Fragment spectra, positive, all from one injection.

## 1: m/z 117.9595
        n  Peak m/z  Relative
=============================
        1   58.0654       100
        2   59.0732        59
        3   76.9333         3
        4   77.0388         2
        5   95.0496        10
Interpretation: Unassigned. Observed at 11.8 min.

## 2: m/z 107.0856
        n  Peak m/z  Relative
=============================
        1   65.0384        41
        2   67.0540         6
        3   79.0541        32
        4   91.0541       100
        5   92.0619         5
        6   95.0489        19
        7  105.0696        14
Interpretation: Composition C8H11+; not identified further. Observed at 11.9 min.
Assigned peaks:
91.0541: C7H7+ (CH4 lost)
79.0541: C6H7+ (C2H4 lost)
67.0540: C5H7+ (C3H4 lost)
65.0384: C5H5+ (C3H6 lost)

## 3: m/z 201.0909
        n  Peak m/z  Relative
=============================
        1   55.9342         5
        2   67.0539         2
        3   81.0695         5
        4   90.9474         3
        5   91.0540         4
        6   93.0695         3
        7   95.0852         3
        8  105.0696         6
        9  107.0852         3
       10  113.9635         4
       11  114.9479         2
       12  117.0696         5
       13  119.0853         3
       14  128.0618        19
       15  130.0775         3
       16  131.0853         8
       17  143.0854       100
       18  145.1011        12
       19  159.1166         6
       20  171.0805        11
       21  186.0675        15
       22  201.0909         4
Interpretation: Best ion formula, uncertain: C13H13O2+. Observed at 11.8 min.
Assigned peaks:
201.0909: C13H13O2+ (precursor)
186.0675: C12H10O2+•
171.0805: C12H11O+ (CH2O lost)
145.1011: C11H13+ (C2O2 lost)
143.0854: C11H11+ (C2H2O2 lost)
131.0853: C10H11+ (C3H2O2 lost)
128.0618: C10H8+•
117.0696: C9H9+ (C4H4O2 lost)
105.0696: C8H9+ (C5H4O2 lost)
81.0695: C6H9+ (C7H4O2 lost)

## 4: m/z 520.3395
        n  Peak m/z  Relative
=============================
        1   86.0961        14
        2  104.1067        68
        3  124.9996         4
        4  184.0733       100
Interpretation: Lipid: LPC 18:2 (C26H50NO7P, [M+H]+). Observed at 11.8 min.
Assigned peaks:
184.0733: C5H15NO4P+
124.9996: C2H6O4P+
104.1067: C5H14NO+
86.0961: C5H12N+

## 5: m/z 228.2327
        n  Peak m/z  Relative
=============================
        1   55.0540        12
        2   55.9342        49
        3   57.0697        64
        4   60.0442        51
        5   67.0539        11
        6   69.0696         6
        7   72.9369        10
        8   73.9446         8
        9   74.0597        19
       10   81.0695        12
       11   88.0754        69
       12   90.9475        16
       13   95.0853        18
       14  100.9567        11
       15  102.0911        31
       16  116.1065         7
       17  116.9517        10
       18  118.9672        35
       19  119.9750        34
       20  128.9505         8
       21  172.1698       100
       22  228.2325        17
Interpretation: C14H30NO+; most likely C14H29NO as [M+H]+. No structure assigned. Observed at 11.9 min.
Candidates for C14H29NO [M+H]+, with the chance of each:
8% Tetradecanamide, CCCCCCCCCCCCCC(N)=O
6% n-isobutyl decanamide, CCCCCCCCCC(=O)NCC(C)C
86% none of these
Assigned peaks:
228.2325: C14H30NO+ (precursor)
172.1698: C10H22NO+ (C4H8 lost)
116.1065: C6H14NO+ (C8H16 lost)
102.0911: C5H12NO+ (C9H18 lost)
95.0853: C7H11+ (C7H19NO lost)
88.0754: C4H10NO+ (C10H20 lost)
81.0695: C6H9+ (C8H21NO lost)
74.0597: C3H8NO+ (C11H22 lost)
69.0696: C5H9+ (C9H21NO lost)
67.0539: C5H7+ (C9H23NO lost)
60.0442: C2H6NO+ (C12H24 lost)
57.0697: C4H9+ (C10H21NO lost)
55.0540: C4H7+ (C10H23NO lost)

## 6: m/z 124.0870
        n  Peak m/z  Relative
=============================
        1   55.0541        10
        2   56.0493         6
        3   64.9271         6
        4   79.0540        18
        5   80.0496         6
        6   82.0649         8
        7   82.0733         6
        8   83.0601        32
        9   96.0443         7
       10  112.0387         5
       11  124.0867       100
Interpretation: Composition C6H10N3+; not identified further. Observed at 12.0 min.
Assigned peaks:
124.0867: C6H10N3+ (precursor)
83.0601: C4H7N2+ (C2H3N lost)
82.0649: C5H8N+ (CH2N2 lost)
80.0496: C5H6N+ (CH4N2 lost)
56.0493: C3H6N+ (C3H4N2 lost)
55.0541: C4H7+ (C2H3N3 lost)

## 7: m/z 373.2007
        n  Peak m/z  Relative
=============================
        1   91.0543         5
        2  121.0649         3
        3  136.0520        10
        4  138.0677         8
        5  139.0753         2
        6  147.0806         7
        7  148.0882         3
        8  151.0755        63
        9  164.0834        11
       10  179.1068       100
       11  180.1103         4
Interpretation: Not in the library, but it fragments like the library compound (COc1ccc(CC(C)Oc2ccc(C=CC=O)cc2OC)cc1OC) offset by +16.0313 = +CH4. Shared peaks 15, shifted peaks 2. Likely C22H28O5, observed as [M+H]+. Treat the relationship as a lead only. Observed at 11.9 min.
Assigned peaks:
179.1068: C11H15O2+ (C11H14O3 lost)
164.0834: C10H12O2+•
151.0755: C9H11O2+
147.0806: C10H11O+
139.0753: C8H11O2+
121.0649: C8H9O+
91.0543: C7H7+

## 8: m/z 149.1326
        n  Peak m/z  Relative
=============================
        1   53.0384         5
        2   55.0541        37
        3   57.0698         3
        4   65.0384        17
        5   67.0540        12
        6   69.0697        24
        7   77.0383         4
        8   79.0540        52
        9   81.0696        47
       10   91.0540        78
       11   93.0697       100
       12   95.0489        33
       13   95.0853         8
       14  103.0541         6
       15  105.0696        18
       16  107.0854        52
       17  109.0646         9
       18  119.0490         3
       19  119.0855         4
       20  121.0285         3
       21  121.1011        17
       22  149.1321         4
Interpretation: Composition C11H17+; not identified further. Observed at 11.9 min.
Assigned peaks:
149.1321: C11H17+ (precursor)
121.1011: C9H13+ (C2H4 lost)
107.0854: C8H11+ (C3H6 lost)
105.0696: C8H9+ (C3H8 lost)
95.0853: C7H11+ (C4H6 lost)
93.0697: C7H9+ (C4H8 lost)
91.0540: C7H7+ (C4H10 lost)
81.0696: C6H9+ (C5H8 lost)
79.0540: C6H7+ (C5H10 lost)
77.0383: C6H5+ (C5H12 lost)
69.0697: C5H9+ (C6H8 lost)
67.0540: C5H7+ (C6H10 lost)
65.0384: C5H5+ (C6H12 lost)
55.0541: C4H7+ (C7H10 lost)
53.0384: C4H5+ (C7H12 lost)

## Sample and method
Source: Piper
Instrument: Orbitrap ID-X
Preparation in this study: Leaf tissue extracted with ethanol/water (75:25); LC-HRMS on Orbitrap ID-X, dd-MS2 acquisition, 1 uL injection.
Material: leaf
Method: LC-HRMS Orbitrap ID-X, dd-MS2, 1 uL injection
Extract: ethanol/water 75:25
Study: Piper Plants LC-HRMS Screening
